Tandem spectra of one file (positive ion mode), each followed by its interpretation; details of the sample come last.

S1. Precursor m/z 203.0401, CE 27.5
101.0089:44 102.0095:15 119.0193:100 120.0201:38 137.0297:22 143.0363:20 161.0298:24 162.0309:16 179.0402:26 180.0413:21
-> Unknown.

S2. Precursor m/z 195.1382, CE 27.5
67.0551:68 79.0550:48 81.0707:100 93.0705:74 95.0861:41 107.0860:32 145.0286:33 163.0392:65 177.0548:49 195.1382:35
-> Ion formula C12H19O2+; adduct and structure open. Estimated probability 1.00.
Annotated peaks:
  67.0551 = C5H7+
  79.0550 = C6H7+
  81.0707 = C6H9+
  93.0705 = C7H9+
  95.0861 = C7H11+
  107.0860 = C8H11+
  195.1382 = C12H19O2+ precursor

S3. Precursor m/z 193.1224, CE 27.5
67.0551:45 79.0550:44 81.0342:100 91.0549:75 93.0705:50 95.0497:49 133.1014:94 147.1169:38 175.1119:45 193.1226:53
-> Ion formula C12H17O2+; adduct and structure open. Estimated probability 1.00.
Annotated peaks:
  67.0551 = C5H7+
  79.0550 = C6H7+
  81.0342 = C5H5O+
  91.0549 = C7H7+
  93.0705 = C7H9+
  95.0497 = C6H7O+
  133.1014 = C10H13+
  147.1169 = C11H15+
  175.1119 = C12H15O+
  193.1226 = C12H17O2+ precursor

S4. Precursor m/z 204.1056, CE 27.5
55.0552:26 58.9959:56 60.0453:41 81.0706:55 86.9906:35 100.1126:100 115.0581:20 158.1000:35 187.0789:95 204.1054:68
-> C9H18NO2S+; most likely C9H17NO2S as [M+H]+. No structure assigned. Estimated probability 0.98.
Ranked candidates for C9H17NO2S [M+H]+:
  2-pentyl-1,3-thiazolidine-4-carboxylic acid, CCCCCC1NC(C(=O)O)CS1 27%
  2-pentan-2-yl-1,3-thiazolidine-4-carboxylic acid, CCCC(C)C1NC(C(=O)O)CS1 12%
  CC(C)CCC1NC(C(=O)O)CS1 (in silico) 4%
  CCC(C)CC1NC(C(=O)O)CS1 (in silico) 3%
  something else 54%
Annotated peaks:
  55.0552 = C4H7+
  58.9959 = C2H3S+
  60.0453 = C2H6NO+
  81.0706 = C6H9+
  86.9906 = C3H3OS+
  100.1126 = C6H14N+
  115.0581 = C6H11S+
  158.1000 = C8H16NS+
  187.0789 = C9H15O2S+
  204.1054 = C9H18NO2S+ precursor

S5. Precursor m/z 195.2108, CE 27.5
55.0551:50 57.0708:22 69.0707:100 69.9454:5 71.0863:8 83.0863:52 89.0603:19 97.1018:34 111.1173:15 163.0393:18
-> Ion formula C14H27+; adduct and structure open. Estimated probability 1.00.
Ranked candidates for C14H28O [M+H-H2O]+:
  tetradec-7-en-6-ol, CCCCCCC=CC(O)CCCCC 9%
  tetradec-8-en-7-ol, CCCCCC=CC(O)CCCCCC 6%
  tetradec-3-en-2-ol, CCCCCCCCCCC=CC(C)O 5%
  something else 80%
Annotated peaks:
  55.0551 = C4H7+
  57.0708 = C4H9+
  69.0707 = C5H9+
  71.0863 = C5H11+
  83.0863 = C6H11+
  97.1018 = C7H13+
  111.1173 = C8H15+

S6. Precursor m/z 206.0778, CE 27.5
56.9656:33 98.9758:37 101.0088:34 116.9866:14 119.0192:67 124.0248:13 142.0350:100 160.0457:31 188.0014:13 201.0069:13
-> Not annotated.

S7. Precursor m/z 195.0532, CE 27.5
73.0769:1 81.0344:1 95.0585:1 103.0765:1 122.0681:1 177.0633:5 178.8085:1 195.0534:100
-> Not annotated.

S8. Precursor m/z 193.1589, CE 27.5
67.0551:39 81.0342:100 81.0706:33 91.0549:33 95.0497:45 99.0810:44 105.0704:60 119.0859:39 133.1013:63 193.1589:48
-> Ion formula C13H21O+; adduct and structure open. Estimated probability 1.00.
Ranked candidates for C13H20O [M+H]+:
  2,4,7-Tridecatrienal, CCCCCC=CCC=CC=CC=O 7%
  C=CCCCCCCCc1ccco1 (in silico) 7%
  something else 86%
Annotated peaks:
  67.0551 = C5H7+
  81.0342 = C5H5O+
  81.0706 = C6H9+
  91.0549 = C7H7+
  95.0497 = C6H7O+
  99.0810 = C6H11O+
  105.0704 = C8H9+
  119.0859 = C9H11+
  133.1013 = C10H13+
  193.1589 = C13H21O+ precursor

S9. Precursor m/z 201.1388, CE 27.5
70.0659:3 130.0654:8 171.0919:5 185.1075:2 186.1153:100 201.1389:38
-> C13H17N2+; most likely C13H16N2 as [M+H]+. No structure assigned. Estimated probability 0.89.
Annotated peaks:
  130.0654 = C9H8N+
  171.0919 = C11H11N2+
  186.1153 = C12H14N2+•
  201.1389 = C13H17N2+ precursor

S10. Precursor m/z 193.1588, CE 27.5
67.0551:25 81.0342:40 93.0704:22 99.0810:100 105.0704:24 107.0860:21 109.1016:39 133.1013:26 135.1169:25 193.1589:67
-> C13H21O+; most likely C13H20O as [M+H]+. No structure assigned. Estimated probability 0.75.
Ranked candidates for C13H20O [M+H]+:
  Ionone, CC(=O)C=CC1C(C)=CCCC1(C)C 13%
  pseudoionone, CC(=O)C=CC=C(C)CCC=C(C)C 13%
  Edulan II, CC1CC=C2C(C)(C)CC=CC2(C)O1 3%
  something else 71%
Annotated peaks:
  67.0551 = C5H7+
  81.0342 = C5H5O+
  93.0704 = C7H9+
  99.0810 = C6H11O+
  105.0704 = C8H9+
  107.0860 = C8H11+
  109.1016 = C8H13+
  133.1013 = C10H13+
  135.1169 = C10H15+
  193.1589 = C13H21O+ precursor

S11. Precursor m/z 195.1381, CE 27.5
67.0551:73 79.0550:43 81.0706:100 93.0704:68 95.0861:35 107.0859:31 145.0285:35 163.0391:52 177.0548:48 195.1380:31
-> Ion formula C12H19O2+; adduct and structure open. Estimated probability 1.00.
Annotated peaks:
  67.0551 = C5H7+
  79.0550 = C6H7+
  81.0706 = C6H9+
  93.0704 = C7H9+
  95.0861 = C7H11+
  107.0859 = C8H11+
  195.1380 = C12H19O2+ precursor

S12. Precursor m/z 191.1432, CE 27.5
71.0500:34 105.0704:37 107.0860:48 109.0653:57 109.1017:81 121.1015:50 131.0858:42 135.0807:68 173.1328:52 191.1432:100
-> Ion formula C13H19O+; adduct and structure open. Estimated probability 1.00.
Ranked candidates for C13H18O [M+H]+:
  4-(2,6,6-trimethylcyclohex-2-en-1-ylidene)but-3-en-2-one, CC(=O)C=C=C1C(C)=CCCC1(C)C 23%
  4-(6,6-dimethyl-2-bicyclo[3.1.1]hept-2-enyl)but-3-en-2-one, CC(=O)C=CC1=CCC2CC1C2(C)C 8%
  something else 69%
Annotated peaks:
  71.0500 = C4H7O+
  105.0704 = C8H9+
  107.0860 = C8H11+
  109.0653 = C7H9O+
  109.1017 = C8H13+
  121.1015 = C9H13+
  131.0858 = C10H11+
  135.0807 = C9H11O+
  173.1328 = C13H17+
  191.1432 = C13H19O+ precursor

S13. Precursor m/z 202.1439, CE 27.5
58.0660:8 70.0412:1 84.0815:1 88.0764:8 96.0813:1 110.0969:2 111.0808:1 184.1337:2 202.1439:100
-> Ion formula C10H20NO3+; adduct and structure open. Estimated probability 0.98.
Annotated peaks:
  58.0660 = C3H8N+
  84.0815 = C5H10N+
  88.0764 = C4H10NO+
  96.0813 = C6H10N+
  110.0969 = C7H12N+
  111.0808 = C7H11O+
  184.1337 = C10H18NO2+
  202.1439 = C10H20NO3+ precursor

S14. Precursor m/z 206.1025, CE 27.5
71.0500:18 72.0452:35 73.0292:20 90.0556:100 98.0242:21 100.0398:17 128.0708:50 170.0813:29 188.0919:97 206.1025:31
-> C8H16NO5+; most likely C8H15NO5 as [M+H]+. No structure assigned. Likely class: Carboxylic acids and derivatives. Estimated probability 0.99.
Ranked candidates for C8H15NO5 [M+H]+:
  3-[(2,3-dihydroxy-3-methylbutanoyl)amino]propanoic acid, CC(C)(O)C(O)C(=O)NCCC(=O)O 12%
  3-[(2,4-dihydroxy-3-methylbutanoyl)amino]propanoic acid, CC(CO)C(O)C(=O)NCCC(=O)O 5%
  something else 83%
Annotated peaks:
  71.0500 = C4H7O+
  72.0452 = C3H6NO+
  73.0292 = C3H5O2+
  90.0556 = C3H8NO2+
  98.0242 = C4H4NO2+
  100.0398 = C4H6NO2+
  128.0708 = C6H10NO2+
  170.0813 = C8H12NO3+
  188.0919 = C8H14NO4+
  206.1025 = C8H16NO5+ precursor

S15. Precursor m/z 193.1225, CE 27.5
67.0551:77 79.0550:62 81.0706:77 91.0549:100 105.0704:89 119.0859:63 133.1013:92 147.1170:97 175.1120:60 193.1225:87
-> Ion formula C12H17O2+; adduct and structure open. Estimated probability 1.00.
Annotated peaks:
  67.0551 = C5H7+
  79.0550 = C6H7+
  81.0706 = C6H9+
  91.0549 = C7H7+
  105.0704 = C8H9+
  119.0859 = C9H11+
  133.1013 = C10H13+
  147.1170 = C11H15+
  175.1120 = C12H15O+
  193.1225 = C12H17O2+ precursor

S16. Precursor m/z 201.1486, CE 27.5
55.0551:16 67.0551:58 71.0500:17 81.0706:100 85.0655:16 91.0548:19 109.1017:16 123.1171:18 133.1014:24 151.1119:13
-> C11H21O3+; most likely C11H20O3 as [M+H]+. No structure assigned. Estimated probability 0.95.
Annotated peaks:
  55.0551 = C4H7+
  67.0551 = C5H7+
  71.0500 = C4H7O+
  81.0706 = C6H9+
  85.0655 = C5H9O+
  91.0548 = C7H7+
  109.1017 = C8H13+
  123.1171 = C9H15+
  133.1014 = C10H13+
  151.1119 = C10H15O+

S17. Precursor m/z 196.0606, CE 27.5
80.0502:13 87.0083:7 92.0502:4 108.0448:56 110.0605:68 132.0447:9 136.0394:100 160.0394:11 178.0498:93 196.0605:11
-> C9H10NO4+; most likely C9H9NO4 as [M+H]+. No structure assigned. Estimated probability 0.97.
Annotated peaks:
  80.0502 = C5H6N+
  87.0083 = C3H3O3+
  92.0502 = C6H6N+
  108.0448 = C6H6NO+
  110.0605 = C6H8NO+
  132.0447 = C8H6NO+
  136.0394 = C7H6NO2+
  160.0394 = C9H6NO2+
  178.0498 = C9H8NO3+
  196.0605 = C9H10NO4+ precursor

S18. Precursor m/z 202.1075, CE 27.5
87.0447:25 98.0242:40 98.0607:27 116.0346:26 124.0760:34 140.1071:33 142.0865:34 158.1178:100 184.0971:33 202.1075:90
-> Ion formula C9H16NO4+; adduct and structure open. Estimated probability 1.00.
Annotated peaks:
  87.0447 = C4H7O2+
  98.0242 = C4H4NO2+
  98.0607 = C5H8NO+
  116.0346 = C4H6NO3+
  124.0760 = C7H10NO+
  140.1071 = C8H14NO+
  142.0865 = C7H12NO2+
  158.1178 = C8H16NO2+
  184.0971 = C9H14NO3+
  202.1075 = C9H16NO4+ precursor

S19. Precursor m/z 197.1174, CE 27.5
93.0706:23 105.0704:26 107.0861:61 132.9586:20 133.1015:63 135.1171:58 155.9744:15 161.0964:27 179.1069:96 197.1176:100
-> Level 2: Loliolide | C11H16O3 | [M+H]+ | O1C(=O)C=C2C(C)(C)CC(O)CC12C.
Annotated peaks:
  93.0706 = C7H9+
  105.0704 = C8H9+
  107.0861 = C8H11+
  133.1015 = C10H13+
  135.1171 = C10H15+
  161.0964 = C11H13O+
  179.1069 = C11H15O2+
  197.1176 = C11H17O3+ precursor

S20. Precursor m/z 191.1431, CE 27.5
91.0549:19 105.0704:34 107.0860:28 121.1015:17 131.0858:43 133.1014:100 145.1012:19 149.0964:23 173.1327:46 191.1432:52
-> Ion formula C13H19O+; adduct and structure open. Estimated probability 1.00.
Annotated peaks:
  91.0549 = C7H7+
  105.0704 = C8H9+
  107.0860 = C8H11+
  121.1015 = C9H13+
  131.0858 = C10H11+
  133.1014 = C10H13+
  145.1012 = C11H13+
  149.0964 = C10H13O+
  173.1327 = C13H17+
  191.1432 = C13H19O+ precursor

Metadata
Study organism: Robinia pseudoacacia
Acquired on: Q Exactive
Title: Reference metabolome of Robinia pseudoacacia, several tissues, redundant spectra removed
